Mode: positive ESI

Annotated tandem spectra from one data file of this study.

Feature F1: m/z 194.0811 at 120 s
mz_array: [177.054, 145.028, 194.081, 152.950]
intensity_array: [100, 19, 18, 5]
label: ["C10H9O3+ (NH3 lost)", "C9H5O2+ (CH7NO lost)", "C10H12NO3+ precursor", null]
ID: Composition C10H12NO3+; not identified further. (p = 1.00)

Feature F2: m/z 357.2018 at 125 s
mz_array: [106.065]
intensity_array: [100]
label: ["C7H8N+"]
ID: Composition C17H29N2O6+; not identified further. This ion alone may not settle the call. (p = 0.94)

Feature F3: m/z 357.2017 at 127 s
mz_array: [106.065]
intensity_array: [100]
label: ["C7H8N+"]
ID: Composition C17H29N2O6+; not identified further. This ion alone may not settle the call. (p = 0.92)
